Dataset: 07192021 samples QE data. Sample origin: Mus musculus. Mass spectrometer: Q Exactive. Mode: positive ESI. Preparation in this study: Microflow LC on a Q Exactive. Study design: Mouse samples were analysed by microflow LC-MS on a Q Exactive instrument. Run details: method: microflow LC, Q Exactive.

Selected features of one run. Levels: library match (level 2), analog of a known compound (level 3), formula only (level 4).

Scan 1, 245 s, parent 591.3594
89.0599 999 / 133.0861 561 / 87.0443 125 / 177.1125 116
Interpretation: Putatively HO-PEG13-OH (C26H54O14, [M+H]+): OCCOCCOCCOCCOCCOCCOCCOCCOCCOCCOCCOCCOCCO.
Assigned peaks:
  177.1125 = C8H17O4+ from *CCOCCOCCOCCO
  133.0861 = C6H13O3+ from *CCOCCOCCO
  89.0599 = C4H9O2+ from *CCOCCO
  87.0443 = C4H7O2+

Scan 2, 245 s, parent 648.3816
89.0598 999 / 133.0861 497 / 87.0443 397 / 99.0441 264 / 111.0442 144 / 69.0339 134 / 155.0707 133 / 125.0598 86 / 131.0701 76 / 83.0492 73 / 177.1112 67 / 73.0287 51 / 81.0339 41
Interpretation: Ion C28H58NO15+, likely [M+NH4]+ of C28H54O15; structure open.
Assigned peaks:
  155.0707 = C8H11O3+
  133.0861 = C6H13O3+
  131.0701 = C6H11O3+
  125.0598 = C7H9O2+
  111.0442 = C6H7O2+
  99.0441 = C5H7O2+
  89.0598 = C4H9O2+
  87.0443 = C4H7O2+
  83.0492 = C5H7O+
  81.0339 = C5H5O+
  73.0287 = C3H5O2+
  69.0339 = C4H5O+
Possible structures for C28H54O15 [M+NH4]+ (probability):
  OCCOCCOCCOCCOCCOCCOC1COC2C(OCCOCCOCCOCCOCCO)COC12 (in silico) (14%)
  none of these (86%)

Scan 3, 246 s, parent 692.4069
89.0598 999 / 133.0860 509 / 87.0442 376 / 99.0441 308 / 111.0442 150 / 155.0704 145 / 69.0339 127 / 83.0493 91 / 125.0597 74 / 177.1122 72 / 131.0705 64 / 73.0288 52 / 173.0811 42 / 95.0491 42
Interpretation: Ion C30H62NO16+, likely [M+NH4]+ of C30H58O16; structure open.
Assigned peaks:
  177.1122 = C8H17O4+
  173.0811 = C8H13O4+
  155.0704 = C8H11O3+
  133.0860 = C6H13O3+
  131.0705 = C6H11O3+
  125.0597 = C7H9O2+
  111.0442 = C6H7O2+
  99.0441 = C5H7O2+
  95.0491 = C6H7O+
  89.0598 = C4H9O2+
  87.0442 = C4H7O2+
  83.0493 = C5H7O+
  73.0288 = C3H5O2+
  69.0339 = C4H5O+

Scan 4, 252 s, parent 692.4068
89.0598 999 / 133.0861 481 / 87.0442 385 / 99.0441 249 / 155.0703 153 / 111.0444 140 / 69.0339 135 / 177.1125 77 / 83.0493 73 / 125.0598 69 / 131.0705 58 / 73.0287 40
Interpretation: Ion C30H62NO16+, likely [M+NH4]+ of C30H58O16; structure open.
Assigned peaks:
  177.1125 = C8H17O4+
  155.0703 = C8H11O3+
  133.0861 = C6H13O3+
  131.0705 = C6H11O3+
  125.0598 = C7H9O2+
  111.0444 = C6H7O2+
  99.0441 = C5H7O2+
  89.0598 = C4H9O2+
  87.0442 = C4H7O2+
  83.0493 = C5H7O+
  73.0287 = C3H5O2+
  69.0339 = C4H5O+

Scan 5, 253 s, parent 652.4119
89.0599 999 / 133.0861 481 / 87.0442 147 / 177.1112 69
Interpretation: Formula C28H58O15, ion [M+NH4]+. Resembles HO-PEG14-OH (OCCOCCOCCOCCOCCOCCOCCOCCOCCOCCOCCOCCOCCOCCO) but not peak for peak; possibly an isomer.
Assigned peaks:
  133.0861 = C6H13O3+
  89.0599 = C4H9O2+
  87.0442 = C4H7O2+

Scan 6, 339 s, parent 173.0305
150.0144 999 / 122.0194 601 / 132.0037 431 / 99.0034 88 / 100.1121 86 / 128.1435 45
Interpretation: No confident match or formula.

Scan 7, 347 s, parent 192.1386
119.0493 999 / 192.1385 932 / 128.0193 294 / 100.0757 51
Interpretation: The ion is C12H18NO+. Likely class: Benzene and substituted derivatives.
Assigned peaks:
  192.1385 = C12H18NO+ (precursor)
  119.0493 = C8H7O+ (loss of C4H11N)
  100.0757 = C5H10NO+ (loss of C7H8)

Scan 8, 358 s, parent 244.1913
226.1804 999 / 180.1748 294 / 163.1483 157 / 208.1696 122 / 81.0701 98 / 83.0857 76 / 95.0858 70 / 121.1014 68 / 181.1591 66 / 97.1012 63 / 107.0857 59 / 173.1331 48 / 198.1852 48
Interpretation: Ion C13H26NO3+, likely [M+H]+ of C13H25NO3; structure open. Likely class: Fatty Acyls.
Assigned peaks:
  226.1804 = C13H24NO2+ (loss of H2O)
  208.1696 = C13H22NO+ (loss of 2 H2O)
  198.1852 = C12H24NO+ (loss of CH2O2)
  181.1591 = C12H21O+ (loss of CH5NO2)
  180.1748 = C12H22N+ (loss of CH2O2 + H2O)
  173.1331 = C13H17+ (loss of H9NO3)
  163.1483 = C12H19+ (loss of CH7NO3)
  121.1014 = C9H13+
  107.0857 = C8H11+
  97.1012 = C7H13+
  95.0858 = C7H11+
  83.0857 = C6H11+
  81.0701 = C6H9+
Possible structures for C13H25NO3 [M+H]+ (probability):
  13-amino-13-oxotridecanoic acid, NC(=O)CCCCCCCCCCCC(=O)O (in silico) (21%)
  none of these (79%)

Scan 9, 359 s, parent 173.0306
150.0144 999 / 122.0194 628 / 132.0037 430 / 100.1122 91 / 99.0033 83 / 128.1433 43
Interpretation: Not annotated.

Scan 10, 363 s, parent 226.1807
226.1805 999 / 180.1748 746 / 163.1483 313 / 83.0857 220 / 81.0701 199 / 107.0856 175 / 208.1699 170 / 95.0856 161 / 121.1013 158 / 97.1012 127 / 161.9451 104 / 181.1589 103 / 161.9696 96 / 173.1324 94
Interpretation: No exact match. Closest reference: FA 13:1;O2 ([M+H-H2O]+ 227.1642), shifted by -0.9840 (+HN -O). Ion formula C13H24NO2+. The scaffold is a hypothesis.
Assigned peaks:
  226.1805 = C13H24NO2+ (precursor)
  181.1589 = C12H21O+ (loss of CH3NO)
  180.1748 = C12H22N+ (loss of CH2O2)
  163.1483 = C12H19+ (loss of CH5NO2)
  121.1013 = C9H13+
  107.0856 = C8H11+
  97.1012 = C7H13+
  95.0856 = C7H11+
  83.0857 = C6H11+
  81.0701 = C6H9+

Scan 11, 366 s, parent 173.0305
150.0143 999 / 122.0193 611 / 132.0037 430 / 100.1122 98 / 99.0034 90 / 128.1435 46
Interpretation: No confident match or formula.

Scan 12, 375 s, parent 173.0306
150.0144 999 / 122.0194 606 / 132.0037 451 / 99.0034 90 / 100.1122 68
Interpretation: No confident match or formula.

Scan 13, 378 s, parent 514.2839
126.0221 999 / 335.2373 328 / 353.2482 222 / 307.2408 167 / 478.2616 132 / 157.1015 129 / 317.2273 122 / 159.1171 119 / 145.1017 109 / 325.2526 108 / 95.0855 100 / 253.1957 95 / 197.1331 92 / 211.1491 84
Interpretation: [M+H]+ of C26H43NO7S; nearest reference CC(C=CC(=O)NCCS(=O)(=O)O)C1CCC2C3C(O)C(O)C4CC(O)CCC4(C)C3CCC12C, or a close isomer. Alternative with the same formula: (((3a,7a)-3,7-dihydroxy-12-oxo-24-oxocholan-24-yl)amino)ethanesulfonic acid (CC(CCC(=O)NCCS(=O)(=O)O)C1CCC2C3C(O)CC4CC(O)CCC4(C)C3CC(=O)C12C).
Assigned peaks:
  478.2616 = C26H40NO5S+ (loss of 2 H2O)
  353.2482 = C24H33O2+
  335.2373 = C24H31O+
  325.2526 = C23H33O+
  317.2273 = C24H29+
  253.1957 = C19H25+
  211.1491 = C16H19+
  197.1331 = C15H17+
  159.1171 = C12H15+
  157.1015 = C12H13+
  145.1017 = C11H13+
  126.0221 = C2H8NO3S+

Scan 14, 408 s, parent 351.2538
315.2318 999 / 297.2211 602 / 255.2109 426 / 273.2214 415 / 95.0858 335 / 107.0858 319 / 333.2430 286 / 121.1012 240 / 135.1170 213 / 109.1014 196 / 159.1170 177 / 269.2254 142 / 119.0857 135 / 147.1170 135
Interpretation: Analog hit: aphidicolin | CC1(CO)C(O)CCC2(C)C1CCC1CC3CC12CCC3(O)CO | [M+H-H2O]+ | delta +30.0106 | +CH2O. That gives C21H35O4+. The formula is firmer than the structure.
Assigned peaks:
  333.2430 = C21H33O3+ (loss of H2O)
  315.2318 = C21H31O2+ (loss of 2 H2O)
  297.2211 = C21H29O+ (loss of 3 H2O)
  273.2214 = C19H29O+ (loss of C2H6O3)
  255.2109 = C19H27+ (loss of C2H8O4)
  159.1170 = C12H15+
  147.1170 = C11H15+
  135.1170 = C10H15+
  121.1012 = C9H13+
  119.0857 = C9H11+
  109.1014 = C8H13+
  107.0858 = C8H11+
  95.0858 = C7H11+

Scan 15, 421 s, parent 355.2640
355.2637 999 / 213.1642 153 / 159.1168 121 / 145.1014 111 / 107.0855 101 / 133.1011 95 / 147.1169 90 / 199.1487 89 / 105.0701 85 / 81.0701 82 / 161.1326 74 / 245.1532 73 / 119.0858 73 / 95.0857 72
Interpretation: The ion is C24H35O2+. Likely class: Steroids and steroid derivatives.
Assigned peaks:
  355.2637 = C24H35O2+ (precursor)
  245.1532 = C16H21O2+
  213.1642 = C16H21+
  199.1487 = C15H19+
  161.1326 = C12H17+
  159.1168 = C12H15+
  147.1169 = C11H15+
  145.1014 = C11H13+
  133.1011 = C10H13+
  119.0858 = C9H11+
  107.0855 = C8H11+
  105.0701 = C8H9+
  95.0857 = C7H11+
  81.0701 = C6H9+

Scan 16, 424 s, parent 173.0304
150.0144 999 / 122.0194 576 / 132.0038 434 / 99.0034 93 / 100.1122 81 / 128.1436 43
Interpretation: Not annotated.

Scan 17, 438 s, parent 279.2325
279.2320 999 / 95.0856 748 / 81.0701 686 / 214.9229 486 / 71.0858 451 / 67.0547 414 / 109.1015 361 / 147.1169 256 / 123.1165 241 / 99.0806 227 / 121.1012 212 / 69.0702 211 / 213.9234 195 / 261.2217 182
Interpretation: The ion is C18H31O2+. Likely class: Fatty Acyls.
Assigned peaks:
  279.2320 = C18H31O2+ (precursor)
  261.2217 = C18H29O+ (loss of H2O)
  147.1169 = C11H15+
  123.1165 = C9H15+
  121.1012 = C9H13+
  109.1015 = C8H13+
  99.0806 = C6H11O+
  95.0856 = C7H11+
  81.0701 = C6H9+
  71.0858 = C5H11+
  69.0702 = C5H9+
  67.0547 = C5H7+

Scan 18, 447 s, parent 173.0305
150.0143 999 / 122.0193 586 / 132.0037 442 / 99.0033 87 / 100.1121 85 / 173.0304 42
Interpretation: Unknown.

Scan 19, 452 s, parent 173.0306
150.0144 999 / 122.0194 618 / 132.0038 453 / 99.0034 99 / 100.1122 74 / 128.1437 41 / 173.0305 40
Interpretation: Unknown.

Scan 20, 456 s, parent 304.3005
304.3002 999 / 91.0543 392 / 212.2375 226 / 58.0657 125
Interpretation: The ion is C21H38N+. Likely class: Benzene and substituted derivatives.
Assigned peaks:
  304.3002 = C21H38N+ (precursor)
  212.2375 = C14H30N+ (loss of C7H8)
  91.0543 = C7H7+
  58.0657 = C3H8N+

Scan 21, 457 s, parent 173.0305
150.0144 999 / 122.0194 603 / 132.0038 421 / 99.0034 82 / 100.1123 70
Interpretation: Not annotated.

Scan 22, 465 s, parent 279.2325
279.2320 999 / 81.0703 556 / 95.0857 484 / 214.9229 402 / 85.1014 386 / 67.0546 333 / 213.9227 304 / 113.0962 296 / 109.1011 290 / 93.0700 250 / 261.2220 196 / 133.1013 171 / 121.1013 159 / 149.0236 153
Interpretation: The ion is C18H31O2+. Likely class: Fatty Acyls.
Assigned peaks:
  279.2320 = C18H31O2+ (precursor)
  261.2220 = C18H29O+ (loss of H2O)
  133.1013 = C10H13+
  121.1013 = C9H13+
  113.0962 = C7H13O+
  109.1011 = C8H13+
  95.0857 = C7H11+
  93.0700 = C7H9+
  85.1014 = C6H13+
  81.0703 = C6H9+
  67.0546 = C5H7+

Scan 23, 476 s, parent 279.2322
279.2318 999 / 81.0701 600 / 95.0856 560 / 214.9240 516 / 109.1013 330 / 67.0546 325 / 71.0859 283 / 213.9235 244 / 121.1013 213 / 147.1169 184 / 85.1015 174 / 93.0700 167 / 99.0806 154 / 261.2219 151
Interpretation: The ion is C18H31O2+. Likely class: Fatty Acyls.
Assigned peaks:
  279.2318 = C18H31O2+ (precursor)
  261.2219 = C18H29O+ (loss of H2O)
  147.1169 = C11H15+
  121.1013 = C9H13+
  109.1013 = C8H13+
  99.0806 = C6H11O+
  95.0856 = C7H11+
  93.0700 = C7H9+
  85.1015 = C6H13+
  81.0701 = C6H9+
  71.0859 = C5H11+
  67.0546 = C5H7+

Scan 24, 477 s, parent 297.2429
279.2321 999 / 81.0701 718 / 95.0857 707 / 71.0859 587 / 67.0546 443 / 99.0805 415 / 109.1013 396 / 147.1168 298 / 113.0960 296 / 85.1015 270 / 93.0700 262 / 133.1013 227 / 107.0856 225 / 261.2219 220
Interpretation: The ion is C18H33O3+.
Assigned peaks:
  279.2321 = C18H31O2+ (loss of H2O)
  261.2219 = C18H29O+ (loss of 2 H2O)
  147.1168 = C11H15+
  133.1013 = C10H13+
  113.0960 = C7H13O+
  109.1013 = C8H13+
  107.0856 = C8H11+
  99.0805 = C6H11O+
  95.0857 = C7H11+
  93.0700 = C7H9+
  85.1015 = C6H13+
  81.0701 = C6H9+
  71.0859 = C5H11+
  67.0546 = C5H7+

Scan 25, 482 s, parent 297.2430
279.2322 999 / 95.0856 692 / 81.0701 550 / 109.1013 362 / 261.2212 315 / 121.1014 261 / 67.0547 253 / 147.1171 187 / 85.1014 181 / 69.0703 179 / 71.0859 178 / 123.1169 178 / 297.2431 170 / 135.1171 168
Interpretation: The ion is C18H33O3+.
Assigned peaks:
  297.2431 = C18H33O3+ (precursor)
  279.2322 = C18H31O2+ (loss of H2O)
  261.2212 = C18H29O+ (loss of 2 H2O)
  147.1171 = C11H15+
  135.1171 = C10H15+
  123.1169 = C9H15+
  121.1014 = C9H13+
  109.1013 = C8H13+
  95.0856 = C7H11+
  85.1014 = C6H13+
  81.0701 = C6H9+
  71.0859 = C5H11+
  69.0703 = C5H9+
  67.0547 = C5H7+

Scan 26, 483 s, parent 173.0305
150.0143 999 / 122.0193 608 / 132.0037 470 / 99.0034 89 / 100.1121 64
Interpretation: No confident match or formula.

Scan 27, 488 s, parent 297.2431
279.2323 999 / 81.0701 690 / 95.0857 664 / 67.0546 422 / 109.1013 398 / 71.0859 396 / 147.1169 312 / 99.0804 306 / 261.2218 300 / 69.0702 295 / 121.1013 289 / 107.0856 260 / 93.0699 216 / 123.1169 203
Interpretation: The ion is C18H33O3+.
Assigned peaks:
  279.2323 = C18H31O2+ (loss of H2O)
  261.2218 = C18H29O+ (loss of 2 H2O)
  147.1169 = C11H15+
  123.1169 = C9H15+
  121.1013 = C9H13+
  109.1013 = C8H13+
  107.0856 = C8H11+
  99.0804 = C6H11O+
  95.0857 = C7H11+
  93.0699 = C7H9+
  81.0701 = C6H9+
  71.0859 = C5H11+
  69.0702 = C5H9+
  67.0546 = C5H7+

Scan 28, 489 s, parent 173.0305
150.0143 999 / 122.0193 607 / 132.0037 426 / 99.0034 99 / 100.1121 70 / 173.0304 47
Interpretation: No confident match or formula.

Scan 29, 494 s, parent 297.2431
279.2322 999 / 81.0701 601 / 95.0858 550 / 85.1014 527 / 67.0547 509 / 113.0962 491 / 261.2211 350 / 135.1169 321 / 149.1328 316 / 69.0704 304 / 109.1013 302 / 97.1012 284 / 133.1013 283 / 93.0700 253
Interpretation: The ion is C18H33O3+.
Assigned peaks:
  279.2322 = C18H31O2+ (loss of H2O)
  261.2211 = C18H29O+ (loss of 2 H2O)
  149.1328 = C11H17+
  135.1169 = C10H15+
  133.1013 = C10H13+
  113.0962 = C7H13O+
  109.1013 = C8H13+
  97.1012 = C7H13+
  95.0858 = C7H11+
  93.0700 = C7H9+
  85.1014 = C6H13+
  81.0701 = C6H9+
  69.0704 = C5H9+
  67.0547 = C5H7+

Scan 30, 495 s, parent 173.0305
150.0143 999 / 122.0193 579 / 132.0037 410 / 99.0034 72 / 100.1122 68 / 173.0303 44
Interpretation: Unassigned.
